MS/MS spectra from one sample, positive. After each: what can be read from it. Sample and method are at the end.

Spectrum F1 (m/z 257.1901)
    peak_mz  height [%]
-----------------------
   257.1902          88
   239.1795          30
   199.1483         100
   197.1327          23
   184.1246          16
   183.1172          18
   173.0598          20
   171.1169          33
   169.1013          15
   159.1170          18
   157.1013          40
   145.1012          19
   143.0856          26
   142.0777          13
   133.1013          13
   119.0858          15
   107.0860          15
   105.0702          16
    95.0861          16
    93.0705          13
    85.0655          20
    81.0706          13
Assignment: Ion formula C18H25O+; adduct and structure open. CE 27.5.
Peaks: 81.0706 C6H9+ loss of C12H16O | 85.0655 C5H9O+ loss of C13H16 | 93.0705 C7H9+ loss of C11H16O | 95.0861 C7H11+ loss of C11H14O | 105.0702 C8H9+ loss of C10H16O | 107.0860 C8H11+ loss of C10H14O | 119.0858 C9H11+ loss of C9H14O | 133.1013 C10H13+ loss of C8H12O | 142.0777 C11H10+• | 143.0856 C11H11+ loss of C7H14O | 145.1012 C11H13+ loss of C7H12O | 157.1013 C12H13+ loss of C6H12O | 159.1170 C12H15+ loss of C6H10O | 169.1013 C13H13+ loss of C5H12O | 171.1169 C13H15+ loss of C5H10O | 183.1172 C14H15+ loss of C4H10O | 184.1246 C14H16+• | 197.1327 C15H17+ loss of C3H8O | 199.1483 C15H19+ loss of C3H6O | 239.1795 C18H23+ loss of H2O | 257.1902 C18H25O+ (precursor)

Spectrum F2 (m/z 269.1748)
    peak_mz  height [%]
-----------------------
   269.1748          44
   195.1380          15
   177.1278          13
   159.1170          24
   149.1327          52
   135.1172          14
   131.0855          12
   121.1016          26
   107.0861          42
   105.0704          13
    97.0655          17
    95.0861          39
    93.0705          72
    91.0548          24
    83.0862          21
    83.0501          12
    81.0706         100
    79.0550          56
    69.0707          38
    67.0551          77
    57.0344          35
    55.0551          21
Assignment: Ion formula C15H25O4+; adduct and structure open. CE 27.5.
Peaks: 55.0551 C4H7+ | 57.0344 C3H5O+ | 67.0551 C5H7+ | 69.0707 C5H9+ | 79.0550 C6H7+ loss of C9H18O4 | 81.0706 C6H9+ loss of C9H16O4 | 83.0501 C5H7O+ loss of C10H18O3 | 83.0862 C6H11+ loss of C9H14O4 | 91.0548 C7H7+ loss of C8H18O4 | 93.0705 C7H9+ loss of C8H16O4 | 95.0861 C7H11+ loss of C8H14O4 | 97.0655 C6H9O+ loss of C9H16O3 | 105.0704 C8H9+ loss of C7H16O4 | 107.0861 C8H11+ loss of C7H14O4 | 121.1016 C9H13+ loss of C6H12O4 | 131.0855 C10H11+ loss of C5H14O4 | 135.1172 C10H15+ loss of C5H10O4 | 149.1327 C11H17+ loss of C4H8O4 | 159.1170 C12H15+ loss of C3H10O4 | 177.1278 C12H17O+ loss of C3H8O3 | 195.1380 C12H19O2+ loss of C3H6O2 | 269.1748 C15H25O4+ (precursor)

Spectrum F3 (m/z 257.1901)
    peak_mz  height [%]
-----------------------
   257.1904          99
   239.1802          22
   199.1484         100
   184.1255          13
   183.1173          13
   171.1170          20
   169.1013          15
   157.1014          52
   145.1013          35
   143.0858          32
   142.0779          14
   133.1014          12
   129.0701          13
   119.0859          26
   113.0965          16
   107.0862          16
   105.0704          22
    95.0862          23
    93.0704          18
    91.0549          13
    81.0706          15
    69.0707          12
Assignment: Ion formula C18H25O+; adduct and structure open. CE 27.5.
Peaks: 69.0707 C5H9+ loss of C13H16O | 81.0706 C6H9+ loss of C12H16O | 91.0549 C7H7+ loss of C11H18O | 93.0704 C7H9+ loss of C11H16O | 95.0862 C7H11+ loss of C11H14O | 105.0704 C8H9+ loss of C10H16O | 107.0862 C8H11+ loss of C10H14O | 113.0965 C7H13O+ loss of C11H12 | 119.0859 C9H11+ loss of C9H14O | 129.0701 C10H9+ loss of C8H16O | 133.1014 C10H13+ loss of C8H12O | 142.0779 C11H10+• | 143.0858 C11H11+ loss of C7H14O | 145.1013 C11H13+ loss of C7H12O | 157.1014 C12H13+ loss of C6H12O | 169.1013 C13H13+ loss of C5H12O | 171.1170 C13H15+ loss of C5H10O | 183.1173 C14H15+ loss of C4H10O | 184.1255 C14H16+• | 199.1484 C15H19+ loss of C3H6O | 239.1802 C18H23+ loss of H2O | 257.1904 C18H25O+ (precursor)

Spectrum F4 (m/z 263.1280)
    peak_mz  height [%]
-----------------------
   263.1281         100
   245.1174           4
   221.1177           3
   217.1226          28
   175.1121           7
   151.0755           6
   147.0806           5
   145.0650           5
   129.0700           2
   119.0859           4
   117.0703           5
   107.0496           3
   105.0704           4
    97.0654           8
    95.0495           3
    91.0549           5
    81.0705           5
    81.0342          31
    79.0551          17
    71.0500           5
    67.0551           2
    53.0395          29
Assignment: Likely formula C15H18O4 ([M+H]+, ion C15H19O4+). CE 27.5.
Peaks: 53.0395 C4H5+ | 67.0551 C5H7+ loss of C10H12O4 | 71.0500 C4H7O+ loss of C11H12O3 | 79.0551 C6H7+ loss of C9H12O4 | 81.0342 C5H5O+ loss of C10H14O3 | 81.0705 C6H9+ loss of C9H10O4 | 91.0549 C7H7+ loss of C8H12O4 | 95.0495 C6H7O+ loss of C9H12O3 | 97.0654 C6H9O+ loss of C9H10O3 | 105.0704 C8H9+ loss of C7H10O4 | 107.0496 C7H7O+ loss of C8H12O3 | 117.0703 C9H9+ loss of C6H10O4 | 119.0859 C9H11+ loss of C6H8O4 | 129.0700 C10H9+ loss of C5H10O4 | 145.0650 C10H9O+ loss of C5H10O3 | 147.0806 C10H11O+ loss of C5H8O3 | 151.0755 C9H11O2+ loss of C6H8O2 | 175.1121 C12H15O+ loss of C3H4O3 | 217.1226 C14H17O2+ loss of CH2O2 | 221.1177 C13H17O3+ loss of C2H2O | 245.1174 C15H17O3+ loss of H2O | 263.1281 C15H19O4+ (precursor)

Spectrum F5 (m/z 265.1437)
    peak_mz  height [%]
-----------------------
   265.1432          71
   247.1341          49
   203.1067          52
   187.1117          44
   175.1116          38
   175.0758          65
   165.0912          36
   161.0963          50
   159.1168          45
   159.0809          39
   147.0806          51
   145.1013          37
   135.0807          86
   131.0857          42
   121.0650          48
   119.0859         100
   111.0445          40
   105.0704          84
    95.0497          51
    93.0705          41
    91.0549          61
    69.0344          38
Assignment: Ion formula C15H21O4+; adduct and structure open. CE 27.5.
Peaks: 69.0344 C4H5O+ loss of C11H16O3 | 91.0549 C7H7+ loss of C8H14O4 | 93.0705 C7H9+ loss of C8H12O4 | 95.0497 C6H7O+ loss of C9H14O3 | 105.0704 C8H9+ loss of C7H12O4 | 111.0445 C6H7O2+ loss of C9H14O2 | 119.0859 C9H11+ loss of C6H10O4 | 121.0650 C8H9O+ loss of C7H12O3 | 131.0857 C10H11+ loss of C5H10O4 | 135.0807 C9H11O+ loss of C6H10O3 | 145.1013 C11H13+ loss of C4H8O4 | 147.0806 C10H11O+ loss of C5H10O3 | 159.0809 C11H11O+ loss of C4H10O3 | 159.1168 C12H15+ loss of C3H6O4 | 161.0963 C11H13O+ loss of C4H8O3 | 165.0912 C10H13O2+ loss of C5H8O2 | 175.0758 C11H11O2+ loss of C4H10O2 | 175.1116 C12H15O+ loss of C3H6O3 | 187.1117 C13H15O+ loss of C2H6O3 | 203.1067 C13H15O2+ loss of C2H6O2 | 247.1341 C15H19O3+ loss of H2O | 265.1432 C15H21O4+ (precursor)

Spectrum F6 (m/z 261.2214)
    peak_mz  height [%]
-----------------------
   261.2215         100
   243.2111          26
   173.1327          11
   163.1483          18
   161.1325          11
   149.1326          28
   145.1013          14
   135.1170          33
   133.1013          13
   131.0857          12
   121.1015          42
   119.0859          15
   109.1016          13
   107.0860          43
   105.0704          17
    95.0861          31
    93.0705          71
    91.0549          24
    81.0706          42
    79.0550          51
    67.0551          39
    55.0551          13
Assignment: Ion formula C18H29O+; adduct and structure open. CE 27.5.
Peaks: 55.0551 C4H7+ | 67.0551 C5H7+ loss of C13H22O | 79.0550 C6H7+ loss of C12H22O | 81.0706 C6H9+ loss of C12H20O | 91.0549 C7H7+ loss of C11H22O | 93.0705 C7H9+ loss of C11H20O | 95.0861 C7H11+ loss of C11H18O | 105.0704 C8H9+ loss of C10H20O | 107.0860 C8H11+ loss of C10H18O | 109.1016 C8H13+ loss of C10H16O | 119.0859 C9H11+ loss of C9H18O | 121.1015 C9H13+ loss of C9H16O | 131.0857 C10H11+ loss of C8H18O | 133.1013 C10H13+ loss of C8H16O | 135.1170 C10H15+ loss of C8H14O | 145.1013 C11H13+ loss of C7H16O | 149.1326 C11H17+ loss of C7H12O | 161.1325 C12H17+ loss of C6H12O | 163.1483 C12H19+ loss of C6H10O | 173.1327 C13H17+ loss of C5H12O | 243.2111 C18H27+ loss of H2O | 261.2215 C18H29O+ (precursor)

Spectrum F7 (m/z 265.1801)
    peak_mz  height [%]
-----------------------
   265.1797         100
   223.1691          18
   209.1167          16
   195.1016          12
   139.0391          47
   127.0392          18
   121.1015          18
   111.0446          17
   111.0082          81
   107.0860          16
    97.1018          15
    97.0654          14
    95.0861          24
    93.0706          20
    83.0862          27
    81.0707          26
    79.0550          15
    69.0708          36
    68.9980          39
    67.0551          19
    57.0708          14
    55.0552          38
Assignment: Ion formula C16H25O3+; adduct and structure open. CE 27.5.
Possible structures for C16H24O3 [M+H]+ (probability): 4-hydroxy-6-undec-10-enylpyran-2-one, C=CCCCCCCCCCc1cc(O)cc(=O)o1 (15%) | other (85%)
Peaks: 55.0552 C4H7+ | 57.0708 C4H9+ | 67.0551 C5H7+ loss of C11H18O3 | 68.9980 C3HO2+ loss of C13H24O | 69.0708 C5H9+ loss of C11H16O3 | 79.0550 C6H7+ loss of C10H18O3 | 81.0707 C6H9+ loss of C10H16O3 | 83.0862 C6H11+ loss of C10H14O3 | 93.0706 C7H9+ loss of C9H16O3 | 95.0861 C7H11+ loss of C9H14O3 | 97.0654 C6H9O+ loss of C10H16O2 | 97.1018 C7H13+ loss of C9H12O3 | 107.0860 C8H11+ loss of C8H14O3 | 111.0082 C5H3O3+ loss of C11H22 | 111.0446 C6H7O2+ loss of C10H18O | 121.1015 C9H13+ loss of C7H12O3 | 127.0392 C6H7O3+ loss of C10H18 | 139.0391 C7H7O3+ loss of C9H18 | 195.1016 C11H15O3+ loss of C5H10 | 223.1691 C14H23O2+ loss of C2H2O | 265.1797 C16H25O3+ (precursor)

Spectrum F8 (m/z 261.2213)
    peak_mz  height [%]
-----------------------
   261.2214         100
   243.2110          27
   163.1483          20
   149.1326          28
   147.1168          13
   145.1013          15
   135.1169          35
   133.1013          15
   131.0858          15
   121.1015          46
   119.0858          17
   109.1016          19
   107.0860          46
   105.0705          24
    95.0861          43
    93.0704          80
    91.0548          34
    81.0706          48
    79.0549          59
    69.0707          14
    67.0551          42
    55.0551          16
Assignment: Ion formula C18H29O+; adduct and structure open. CE 27.5.
Peaks: 55.0551 C4H7+ | 67.0551 C5H7+ loss of C13H22O | 69.0707 C5H9+ loss of C13H20O | 79.0549 C6H7+ loss of C12H22O | 81.0706 C6H9+ loss of C12H20O | 91.0548 C7H7+ loss of C11H22O | 93.0704 C7H9+ loss of C11H20O | 95.0861 C7H11+ loss of C11H18O | 105.0705 C8H9+ loss of C10H20O | 107.0860 C8H11+ loss of C10H18O | 109.1016 C8H13+ loss of C10H16O | 119.0858 C9H11+ loss of C9H18O | 121.1015 C9H13+ loss of C9H16O | 131.0858 C10H11+ loss of C8H18O | 133.1013 C10H13+ loss of C8H16O | 135.1169 C10H15+ loss of C8H14O | 145.1013 C11H13+ loss of C7H16O | 147.1168 C11H15+ loss of C7H14O | 149.1326 C11H17+ loss of C7H12O | 163.1483 C12H19+ loss of C6H10O | 243.2110 C18H27+ loss of H2O | 261.2214 C18H29O+ (precursor)

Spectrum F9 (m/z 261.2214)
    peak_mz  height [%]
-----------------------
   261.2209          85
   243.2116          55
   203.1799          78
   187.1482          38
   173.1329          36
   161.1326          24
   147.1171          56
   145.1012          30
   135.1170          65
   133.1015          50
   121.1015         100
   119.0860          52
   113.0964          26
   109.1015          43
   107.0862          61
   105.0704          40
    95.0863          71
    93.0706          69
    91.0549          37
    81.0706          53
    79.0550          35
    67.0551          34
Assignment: Ion formula C18H29O+; adduct and structure open. CE 27.5.
Peaks: 67.0551 C5H7+ loss of C13H22O | 79.0550 C6H7+ loss of C12H22O | 81.0706 C6H9+ loss of C12H20O | 91.0549 C7H7+ loss of C11H22O | 93.0706 C7H9+ loss of C11H20O | 95.0863 C7H11+ loss of C11H18O | 105.0704 C8H9+ loss of C10H20O | 107.0862 C8H11+ loss of C10H18O | 109.1015 C8H13+ loss of C10H16O | 113.0964 C7H13O+ loss of C11H16 | 119.0860 C9H11+ loss of C9H18O | 121.1015 C9H13+ loss of C9H16O | 133.1015 C10H13+ loss of C8H16O | 135.1170 C10H15+ loss of C8H14O | 145.1012 C11H13+ loss of C7H16O | 147.1171 C11H15+ loss of C7H14O | 161.1326 C12H17+ loss of C6H12O | 173.1329 C13H17+ loss of C5H12O | 187.1482 C14H19+ loss of C4H10O | 203.1799 C15H23+ loss of C3H6O | 243.2116 C18H27+ loss of H2O | 261.2209 C18H29O+ (precursor)

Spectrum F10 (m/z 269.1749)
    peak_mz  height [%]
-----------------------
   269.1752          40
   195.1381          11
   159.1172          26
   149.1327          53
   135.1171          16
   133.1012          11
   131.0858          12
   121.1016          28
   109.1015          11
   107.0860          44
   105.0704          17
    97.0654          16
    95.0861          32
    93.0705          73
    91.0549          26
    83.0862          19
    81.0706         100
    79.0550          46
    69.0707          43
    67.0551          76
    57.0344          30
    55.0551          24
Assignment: Ion formula C15H25O4+; adduct and structure open. CE 27.5.
Peaks: 55.0551 C4H7+ | 57.0344 C3H5O+ | 67.0551 C5H7+ | 69.0707 C5H9+ | 79.0550 C6H7+ loss of C9H18O4 | 81.0706 C6H9+ loss of C9H16O4 | 83.0862 C6H11+ loss of C9H14O4 | 91.0549 C7H7+ loss of C8H18O4 | 93.0705 C7H9+ loss of C8H16O4 | 95.0861 C7H11+ loss of C8H14O4 | 97.0654 C6H9O+ loss of C9H16O3 | 105.0704 C8H9+ loss of C7H16O4 | 107.0860 C8H11+ loss of C7H14O4 | 109.1015 C8H13+ loss of C7H12O4 | 121.1016 C9H13+ loss of C6H12O4 | 131.0858 C10H11+ loss of C5H14O4 | 133.1012 C10H13+ loss of C5H12O4 | 135.1171 C10H15+ loss of C5H10O4 | 149.1327 C11H17+ loss of C4H8O4 | 159.1172 C12H15+ loss of C3H10O4 | 195.1381 C12H19O2+ loss of C3H6O2 | 269.1752 C15H25O4+ (precursor)

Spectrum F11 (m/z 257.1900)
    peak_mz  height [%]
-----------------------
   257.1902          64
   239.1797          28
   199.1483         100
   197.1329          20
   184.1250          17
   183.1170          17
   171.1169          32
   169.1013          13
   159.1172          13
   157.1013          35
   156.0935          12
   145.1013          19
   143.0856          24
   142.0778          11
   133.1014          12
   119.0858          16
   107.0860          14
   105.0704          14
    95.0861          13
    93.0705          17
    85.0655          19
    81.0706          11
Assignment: Ion formula C18H25O+; adduct and structure open. CE 27.5.
Peaks: 81.0706 C6H9+ loss of C12H16O | 85.0655 C5H9O+ loss of C13H16 | 93.0705 C7H9+ loss of C11H16O | 95.0861 C7H11+ loss of C11H14O | 105.0704 C8H9+ loss of C10H16O | 107.0860 C8H11+ loss of C10H14O | 119.0858 C9H11+ loss of C9H14O | 133.1014 C10H13+ loss of C8H12O | 142.0778 C11H10+• | 143.0856 C11H11+ loss of C7H14O | 145.1013 C11H13+ loss of C7H12O | 156.0935 C12H12+• | 157.1013 C12H13+ loss of C6H12O | 159.1172 C12H15+ loss of C6H10O | 169.1013 C13H13+ loss of C5H12O | 171.1169 C13H15+ loss of C5H10O | 183.1170 C14H15+ loss of C4H10O | 184.1250 C14H16+• | 197.1329 C15H17+ loss of C3H8O | 199.1483 C15H19+ loss of C3H6O | 239.1797 C18H23+ loss of H2O | 257.1902 C18H25O+ (precursor)

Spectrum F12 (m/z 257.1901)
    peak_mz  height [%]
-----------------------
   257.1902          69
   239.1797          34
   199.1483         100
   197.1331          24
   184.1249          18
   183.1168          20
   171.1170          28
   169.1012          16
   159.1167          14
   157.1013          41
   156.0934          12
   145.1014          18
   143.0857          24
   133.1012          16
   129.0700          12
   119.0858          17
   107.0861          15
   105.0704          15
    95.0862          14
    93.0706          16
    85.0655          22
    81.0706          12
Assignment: Ion formula C18H25O+; adduct and structure open. CE 27.5.
Possible structures for C18H26O2 [M+H-H2O]+ (probability): CC(=O)C=CC=C(C)C=CC1=C(C)C(O)CCC1(C)C (21%) | CC(=O)C=CC=C(C)C=CC1=C(C)CCC(O)C1(C)C (in silico) (5%) | CC(=O)C=CC=C(C)C=CC1C(C)=CC(O)CC1(C)C (3%) | other (71%)
Peaks: 81.0706 C6H9+ loss of C12H16O | 85.0655 C5H9O+ loss of C13H16 | 93.0706 C7H9+ loss of C11H16O | 95.0862 C7H11+ loss of C11H14O | 105.0704 C8H9+ loss of C10H16O | 107.0861 C8H11+ loss of C10H14O | 119.0858 C9H11+ loss of C9H14O | 129.0700 C10H9+ loss of C8H16O | 133.1012 C10H13+ loss of C8H12O | 143.0857 C11H11+ loss of C7H14O | 145.1014 C11H13+ loss of C7H12O | 156.0934 C12H12+• | 157.1013 C12H13+ loss of C6H12O | 159.1167 C12H15+ loss of C6H10O | 169.1012 C13H13+ loss of C5H12O | 171.1170 C13H15+ loss of C5H10O | 183.1168 C14H15+ loss of C4H10O | 184.1249 C14H16+• | 197.1331 C15H17+ loss of C3H8O | 199.1483 C15H19+ loss of C3H6O | 239.1797 C18H23+ loss of H2O | 257.1902 C18H25O+ (precursor)

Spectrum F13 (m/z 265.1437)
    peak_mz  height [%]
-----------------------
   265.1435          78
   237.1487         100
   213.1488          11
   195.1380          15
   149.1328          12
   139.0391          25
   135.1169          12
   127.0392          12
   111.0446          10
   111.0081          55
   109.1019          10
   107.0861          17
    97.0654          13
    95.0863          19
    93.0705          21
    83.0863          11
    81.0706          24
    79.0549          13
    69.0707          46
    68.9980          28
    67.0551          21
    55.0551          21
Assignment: Ion formula C15H21O4+; adduct and structure open. CE 27.5.
Peaks: 55.0551 C4H7+ | 67.0551 C5H7+ loss of C10H14O4 | 68.9980 C3HO2+ loss of C12H20O2 | 69.0707 C5H9+ loss of C10H12O4 | 79.0549 C6H7+ loss of C9H14O4 | 81.0706 C6H9+ loss of C9H12O4 | 83.0863 C6H11+ loss of C9H10O4 | 93.0705 C7H9+ loss of C8H12O4 | 95.0863 C7H11+ loss of C8H10O4 | 97.0654 C6H9O+ loss of C9H12O3 | 107.0861 C8H11+ loss of C7H10O4 | 109.1019 C8H13+ loss of C7H8O4 | 111.0081 C5H3O3+ loss of C10H18O | 111.0446 C6H7O2+ loss of C9H14O2 | 127.0392 C6H7O3+ loss of C9H14O | 135.1169 C10H15+ loss of C5H6O4 | 139.0391 C7H7O3+ loss of C8H14O | 149.1328 C11H17+ loss of C4H4O4 | 195.1380 C12H19O2+ loss of C3H2O2 | 237.1487 C14H21O3+ loss of CO | 265.1435 C15H21O4+ (precursor)

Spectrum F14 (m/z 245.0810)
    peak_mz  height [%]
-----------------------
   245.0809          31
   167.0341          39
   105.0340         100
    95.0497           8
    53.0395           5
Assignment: Ion formula C14H13O4+; adduct and structure open. CE 27.5.
Peaks: 53.0395 C4H5+ loss of C10H8O4 | 95.0497 C6H7O+ loss of C8H6O3 | 105.0340 C7H5O+ loss of C7H8O3 | 167.0341 C8H7O4+ loss of C6H6 | 245.0809 C14H13O4+ (precursor)

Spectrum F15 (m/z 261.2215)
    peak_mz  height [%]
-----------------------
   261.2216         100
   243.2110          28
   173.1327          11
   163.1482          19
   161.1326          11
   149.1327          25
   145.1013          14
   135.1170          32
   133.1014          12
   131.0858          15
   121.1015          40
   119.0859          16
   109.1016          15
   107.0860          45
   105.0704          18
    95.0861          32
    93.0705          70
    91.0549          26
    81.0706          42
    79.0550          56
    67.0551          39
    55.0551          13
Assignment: Ion formula C18H29O+; adduct and structure open. CE 27.5.
Peaks: 55.0551 C4H7+ | 67.0551 C5H7+ loss of C13H22O | 79.0550 C6H7+ loss of C12H22O | 81.0706 C6H9+ loss of C12H20O | 91.0549 C7H7+ loss of C11H22O | 93.0705 C7H9+ loss of C11H20O | 95.0861 C7H11+ loss of C11H18O | 105.0704 C8H9+ loss of C10H20O | 107.0860 C8H11+ loss of C10H18O | 109.1016 C8H13+ loss of C10H16O | 119.0859 C9H11+ loss of C9H18O | 121.1015 C9H13+ loss of C9H16O | 131.0858 C10H11+ loss of C8H18O | 133.1014 C10H13+ loss of C8H16O | 135.1170 C10H15+ loss of C8H14O | 145.1013 C11H13+ loss of C7H16O | 149.1327 C11H17+ loss of C7H12O | 161.1326 C12H17+ loss of C6H12O | 163.1482 C12H19+ loss of C6H10O | 173.1327 C13H17+ loss of C5H12O | 243.2110 C18H27+ loss of H2O | 261.2216 C18H29O+ (precursor)

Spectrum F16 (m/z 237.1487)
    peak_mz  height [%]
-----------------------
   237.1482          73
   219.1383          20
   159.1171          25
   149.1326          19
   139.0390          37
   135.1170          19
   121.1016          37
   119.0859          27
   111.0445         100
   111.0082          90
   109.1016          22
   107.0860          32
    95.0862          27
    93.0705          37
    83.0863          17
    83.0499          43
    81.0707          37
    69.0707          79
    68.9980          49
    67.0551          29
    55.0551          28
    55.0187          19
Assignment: Ion formula C14H21O3+; adduct and structure open. CE 27.5.
Possible structures for C14H20O3 [M+H]+ (probability): 4-hydroxy-6-(non-8-en-1-yl)-pyran-2-one, C=CCCCCCCCc1cc(O)cc(=O)o1 (18%) | other (82%)
Peaks: 55.0187 C3H3O+ loss of C11H18O2 | 55.0551 C4H7+ loss of C10H14O3 | 67.0551 C5H7+ loss of C9H14O3 | 68.9980 C3HO2+ loss of C11H20O | 69.0707 C5H9+ loss of C9H12O3 | 81.0707 C6H9+ loss of C8H12O3 | 83.0499 C5H7O+ loss of C9H14O2 | 83.0863 C6H11+ loss of C8H10O3 | 93.0705 C7H9+ loss of C7H12O3 | 95.0862 C7H11+ loss of C7H10O3 | 107.0860 C8H11+ loss of C6H10O3 | 109.1016 C8H13+ loss of C6H8O3 | 111.0082 C5H3O3+ loss of C9H18 | 111.0445 C6H7O2+ loss of C8H14O | 119.0859 C9H11+ loss of C5H10O3 | 121.1016 C9H13+ loss of C5H8O3 | 135.1170 C10H15+ loss of C4H6O3 | 139.0390 C7H7O3+ loss of C7H14 | 149.1326 C11H17+ loss of C3H4O3 | 159.1171 C12H15+ loss of C2H6O3 | 219.1383 C14H19O2+ loss of H2O | 237.1482 C14H21O3+ (precursor)

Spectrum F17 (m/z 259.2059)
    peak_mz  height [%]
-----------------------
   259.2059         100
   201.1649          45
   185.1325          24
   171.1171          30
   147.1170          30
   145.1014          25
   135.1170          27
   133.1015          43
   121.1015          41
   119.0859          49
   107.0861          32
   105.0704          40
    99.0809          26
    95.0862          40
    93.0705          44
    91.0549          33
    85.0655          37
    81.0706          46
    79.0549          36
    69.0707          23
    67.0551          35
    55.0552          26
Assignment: Ion formula C18H27O+; adduct and structure open. CE 27.5.
Peaks: 55.0552 C4H7+ | 67.0551 C5H7+ loss of C13H20O | 69.0707 C5H9+ loss of C13H18O | 79.0549 C6H7+ loss of C12H20O | 81.0706 C6H9+ loss of C12H18O | 85.0655 C5H9O+ loss of C13H18 | 91.0549 C7H7+ loss of C11H20O | 93.0705 C7H9+ loss of C11H18O | 95.0862 C7H11+ loss of C11H16O | 99.0809 C6H11O+ loss of C12H16 | 105.0704 C8H9+ loss of C10H18O | 107.0861 C8H11+ loss of C10H16O | 119.0859 C9H11+ loss of C9H16O | 121.1015 C9H13+ loss of C9H14O | 133.1015 C10H13+ loss of C8H14O | 135.1170 C10H15+ loss of C8H12O | 145.1014 C11H13+ loss of C7H14O | 147.1170 C11H15+ loss of C7H12O | 171.1171 C13H15+ loss of C5H12O | 185.1325 C14H17+ loss of C4H10O | 201.1649 C15H21+ loss of C3H6O | 259.2059 C18H27O+ (precursor)

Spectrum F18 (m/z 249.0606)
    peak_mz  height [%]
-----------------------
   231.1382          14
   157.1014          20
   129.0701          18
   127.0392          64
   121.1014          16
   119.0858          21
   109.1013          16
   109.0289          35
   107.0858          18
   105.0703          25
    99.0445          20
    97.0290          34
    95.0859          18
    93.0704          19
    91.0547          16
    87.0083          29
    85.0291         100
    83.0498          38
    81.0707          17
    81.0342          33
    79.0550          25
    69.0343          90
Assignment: Ion formula C9H13O8+; adduct and structure open. CE 27.5.
Possible structures for C9H14O9 [M+H-H2O]+ (probability): O=C(O)CC(=O)OCC1OC(O)C(O)C(O)C1O (27%) | other (73%)
Peaks: 69.0343 C4H5O+ loss of C5H8O7 | 79.0550 C6H7+ loss of C3H6O8 | 81.0342 C5H5O+ loss of C4H8O7 | 81.0707 C6H9+ loss of C3H4O8 | 83.0498 C5H7O+ loss of C4H6O7 | 85.0291 C4H5O2+ loss of C5H8O6 | 87.0083 C3H3O3+ loss of C6H10O5 | 91.0547 C7H7+ loss of C2H6O8 | 93.0704 C7H9+ loss of C2H4O8 | 97.0290 C5H5O2+ loss of C4H8O6 | 99.0445 C5H7O2+ loss of C4H6O6 | 109.0289 C6H5O2+ loss of C3H8O6 | 127.0392 C6H7O3+ loss of C3H6O5

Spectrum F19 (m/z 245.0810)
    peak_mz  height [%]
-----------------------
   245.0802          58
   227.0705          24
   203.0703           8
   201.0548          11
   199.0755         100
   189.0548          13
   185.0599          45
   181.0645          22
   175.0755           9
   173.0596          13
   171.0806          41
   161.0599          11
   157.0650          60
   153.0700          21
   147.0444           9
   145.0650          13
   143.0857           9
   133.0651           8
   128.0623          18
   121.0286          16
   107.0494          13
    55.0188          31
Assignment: Ion formula C14H13O4+; adduct and structure open. CE 27.5.
Peaks: 55.0188 C3H3O+ loss of C11H10O3 | 107.0494 C7H7O+ loss of C7H6O3 | 121.0286 C7H5O2+ loss of C7H8O2 | 128.0623 C10H8+• | 133.0651 C9H9O+ loss of C5H4O3 | 143.0857 C11H11+ loss of C3H2O4 | 145.0650 C10H9O+ loss of C4H4O3 | 147.0444 C9H7O2+ loss of C5H6O2 | 153.0700 C12H9+ loss of C2H4O4 | 157.0650 C11H9O+ loss of C3H4O3 | 161.0599 C10H9O2+ loss of C4H4O2 | 171.0806 C12H11O+ loss of C2H2O3 | 173.0596 C11H9O2+ loss of C3H4O2 | 175.0755 C11H11O2+ loss of C3H2O2 | 181.0645 C13H9O+ loss of CH2O2 + H2O | 185.0599 C12H9O2+ loss of C2H4O2 | 189.0548 C11H9O3+ loss of C3H4O | 199.0755 C13H11O2+ loss of CH2O2 | 201.0548 C12H9O3+ loss of C2H4O | 203.0703 C12H11O3+ loss of C2H2O | 227.0705 C14H11O3+ loss of H2O | 245.0802 C14H13O4+ (precursor)

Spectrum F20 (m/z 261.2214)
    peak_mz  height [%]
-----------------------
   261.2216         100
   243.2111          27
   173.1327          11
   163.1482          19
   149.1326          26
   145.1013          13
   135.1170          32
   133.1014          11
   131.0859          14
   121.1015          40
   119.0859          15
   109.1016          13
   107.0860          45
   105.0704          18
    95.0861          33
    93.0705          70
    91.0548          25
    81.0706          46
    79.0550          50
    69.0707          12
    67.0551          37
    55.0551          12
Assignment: Ion formula C18H29O+; adduct and structure open. CE 27.5.
Peaks: 55.0551 C4H7+ | 67.0551 C5H7+ loss of C13H22O | 69.0707 C5H9+ loss of C13H20O | 79.0550 C6H7+ loss of C12H22O | 81.0706 C6H9+ loss of C12H20O | 91.0548 C7H7+ loss of C11H22O | 93.0705 C7H9+ loss of C11H20O | 95.0861 C7H11+ loss of C11H18O | 105.0704 C8H9+ loss of C10H20O | 107.0860 C8H11+ loss of C10H18O | 109.1016 C8H13+ loss of C10H16O | 119.0859 C9H11+ loss of C9H18O | 121.1015 C9H13+ loss of C9H16O | 131.0859 C10H11+ loss of C8H18O | 133.1014 C10H13+ loss of C8H16O | 135.1170 C10H15+ loss of C8H14O | 145.1013 C11H13+ loss of C7H16O | 149.1326 C11H17+ loss of C7H12O | 163.1482 C12H19+ loss of C6H10O | 173.1327 C13H17+ loss of C5H12O | 243.2111 C18H27+ loss of H2O | 261.2216 C18H29O+ (precursor)

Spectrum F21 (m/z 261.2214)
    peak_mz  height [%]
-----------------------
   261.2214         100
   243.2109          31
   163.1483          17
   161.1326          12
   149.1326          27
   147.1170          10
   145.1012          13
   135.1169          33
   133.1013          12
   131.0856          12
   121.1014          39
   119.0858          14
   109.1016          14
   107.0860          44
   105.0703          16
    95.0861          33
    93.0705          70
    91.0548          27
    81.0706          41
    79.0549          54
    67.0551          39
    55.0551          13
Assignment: Ion formula C18H29O+; adduct and structure open. CE 27.5.
Peaks: 55.0551 C4H7+ | 67.0551 C5H7+ loss of C13H22O | 79.0549 C6H7+ loss of C12H22O | 81.0706 C6H9+ loss of C12H20O | 91.0548 C7H7+ loss of C11H22O | 93.0705 C7H9+ loss of C11H20O | 95.0861 C7H11+ loss of C11H18O | 105.0703 C8H9+ loss of C10H20O | 107.0860 C8H11+ loss of C10H18O | 109.1016 C8H13+ loss of C10H16O | 119.0858 C9H11+ loss of C9H18O | 121.1014 C9H13+ loss of C9H16O | 131.0856 C10H11+ loss of C8H18O | 133.1013 C10H13+ loss of C8H16O | 135.1169 C10H15+ loss of C8H14O | 145.1012 C11H13+ loss of C7H16O | 147.1170 C11H15+ loss of C7H14O | 149.1326 C11H17+ loss of C7H12O | 161.1326 C12H17+ loss of C6H12O | 163.1483 C12H19+ loss of C6H10O | 243.2109 C18H27+ loss of H2O | 261.2214 C18H29O+ (precursor)

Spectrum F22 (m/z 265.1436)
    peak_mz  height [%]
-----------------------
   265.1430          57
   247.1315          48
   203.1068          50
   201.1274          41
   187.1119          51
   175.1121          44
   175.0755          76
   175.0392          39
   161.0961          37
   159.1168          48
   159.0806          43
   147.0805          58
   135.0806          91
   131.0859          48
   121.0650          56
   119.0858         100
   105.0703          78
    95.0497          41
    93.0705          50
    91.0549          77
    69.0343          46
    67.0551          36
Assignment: Ion formula C15H21O4+; adduct and structure open. CE 27.5.
Peaks: 67.0551 C5H7+ loss of C10H14O4 | 69.0343 C4H5O+ loss of C11H16O3 | 91.0549 C7H7+ loss of C8H14O4 | 93.0705 C7H9+ loss of C8H12O4 | 95.0497 C6H7O+ loss of C9H14O3 | 105.0703 C8H9+ loss of C7H12O4 | 119.0858 C9H11+ loss of C6H10O4 | 121.0650 C8H9O+ loss of C7H12O3 | 131.0859 C10H11+ loss of C5H10O4 | 135.0806 C9H11O+ loss of C6H10O3 | 147.0805 C10H11O+ loss of C5H10O3 | 159.0806 C11H11O+ loss of C4H10O3 | 159.1168 C12H15+ loss of C3H6O4 | 161.0961 C11H13O+ loss of C4H8O3 | 175.0755 C11H11O2+ loss of C4H10O2 | 175.1121 C12H15O+ loss of C3H6O3 | 187.1119 C13H15O+ loss of C2H6O3 | 201.1274 C14H17O+ loss of CH2O2 + H2O | 203.1068 C13H15O2+ loss of C2H6O2 | 265.1430 C15H21O4+ (precursor)

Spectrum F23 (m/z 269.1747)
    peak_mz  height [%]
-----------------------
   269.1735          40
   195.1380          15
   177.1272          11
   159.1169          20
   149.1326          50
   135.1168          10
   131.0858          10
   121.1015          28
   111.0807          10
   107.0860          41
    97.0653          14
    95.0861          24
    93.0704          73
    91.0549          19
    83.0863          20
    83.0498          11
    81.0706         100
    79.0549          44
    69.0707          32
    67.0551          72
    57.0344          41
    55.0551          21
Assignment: Ion formula C15H25O4+; adduct and structure open. CE 27.5.
Peaks: 55.0551 C4H7+ | 57.0344 C3H5O+ | 67.0551 C5H7+ | 69.0707 C5H9+ | 79.0549 C6H7+ loss of C9H18O4 | 81.0706 C6H9+ loss of C9H16O4 | 83.0498 C5H7O+ loss of C10H18O3 | 83.0863 C6H11+ loss of C9H14O4 | 91.0549 C7H7+ loss of C8H18O4 | 93.0704 C7H9+ loss of C8H16O4 | 95.0861 C7H11+ loss of C8H14O4 | 97.0653 C6H9O+ loss of C9H16O3 | 107.0860 C8H11+ loss of C7H14O4 | 111.0807 C7H11O+ loss of C8H14O3 | 121.1015 C9H13+ loss of C6H12O4 | 131.0858 C10H11+ loss of C5H14O4 | 135.1168 C10H15+ loss of C5H10O4 | 149.1326 C11H17+ loss of C4H8O4 | 159.1169 C12H15+ loss of C3H10O4 | 177.1272 C12H17O+ loss of C3H8O3 | 195.1380 C12H19O2+ loss of C3H6O2 | 269.1735 C15H25O4+ (precursor)

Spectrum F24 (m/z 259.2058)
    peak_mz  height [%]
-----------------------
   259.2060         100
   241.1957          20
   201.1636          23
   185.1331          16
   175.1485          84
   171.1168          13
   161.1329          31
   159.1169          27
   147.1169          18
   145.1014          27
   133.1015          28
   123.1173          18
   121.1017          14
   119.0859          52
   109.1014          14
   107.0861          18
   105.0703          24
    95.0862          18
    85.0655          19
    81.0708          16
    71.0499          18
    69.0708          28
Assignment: Ion formula C18H27O+; adduct and structure open. Likely class: Prenol lipids. CE 27.5.
Peaks: 69.0708 C5H9+ loss of C13H18O | 71.0499 C4H7O+ loss of C14H20 | 81.0708 C6H9+ loss of C12H18O | 85.0655 C5H9O+ loss of C13H18 | 95.0862 C7H11+ loss of C11H16O | 105.0703 C8H9+ loss of C10H18O | 107.0861 C8H11+ loss of C10H16O | 109.1014 C8H13+ loss of C10H14O | 119.0859 C9H11+ loss of C9H16O | 121.1017 C9H13+ loss of C9H14O | 123.1173 C9H15+ loss of C9H12O | 133.1015 C10H13+ loss of C8H14O | 145.1014 C11H13+ loss of C7H14O | 147.1169 C11H15+ loss of C7H12O | 159.1169 C12H15+ loss of C6H12O | 161.1329 C12H17+ loss of C6H10O | 171.1168 C13H15+ loss of C5H12O | 175.1485 C13H19+ loss of C5H8O | 185.1331 C14H17+ loss of C4H10O | 201.1636 C15H21+ loss of C3H6O | 241.1957 C18H25+ loss of H2O | 259.2060 C18H27O+ (precursor)

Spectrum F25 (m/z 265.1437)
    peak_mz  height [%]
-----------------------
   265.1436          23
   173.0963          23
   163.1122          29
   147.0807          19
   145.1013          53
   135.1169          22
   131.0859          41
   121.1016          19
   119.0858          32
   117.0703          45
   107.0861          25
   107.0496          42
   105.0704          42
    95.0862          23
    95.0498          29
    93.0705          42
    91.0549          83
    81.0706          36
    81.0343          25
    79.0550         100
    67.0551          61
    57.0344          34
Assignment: Ion formula C15H21O4+; adduct and structure open. CE 27.5.
Peaks: 57.0344 C3H5O+ | 67.0551 C5H7+ loss of C10H14O4 | 79.0550 C6H7+ loss of C9H14O4 | 81.0343 C5H5O+ loss of C10H16O3 | 81.0706 C6H9+ loss of C9H12O4 | 91.0549 C7H7+ loss of C8H14O4 | 93.0705 C7H9+ loss of C8H12O4 | 95.0498 C6H7O+ loss of C9H14O3 | 95.0862 C7H11+ loss of C8H10O4 | 105.0704 C8H9+ loss of C7H12O4 | 107.0496 C7H7O+ loss of C8H14O3 | 107.0861 C8H11+ loss of C7H10O4 | 117.0703 C9H9+ loss of C6H12O4 | 119.0858 C9H11+ loss of C6H10O4 | 121.1016 C9H13+ loss of C6H8O4 | 131.0859 C10H11+ loss of C5H10O4 | 135.1169 C10H15+ loss of C5H6O4 | 145.1013 C11H13+ loss of C4H8O4 | 147.0807 C10H11O+ loss of C5H10O3 | 163.1122 C11H15O+ loss of C4H6O3 | 173.0963 C12H13O+ loss of C3H8O3 | 265.1436 C15H21O4+ (precursor)

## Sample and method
Source given for the study: Nephrolepis auriculata
Instrument: Q Exactive
Project: Reference metabolome of Nephrolepis auriculata, several tissues, redundant spectra removed
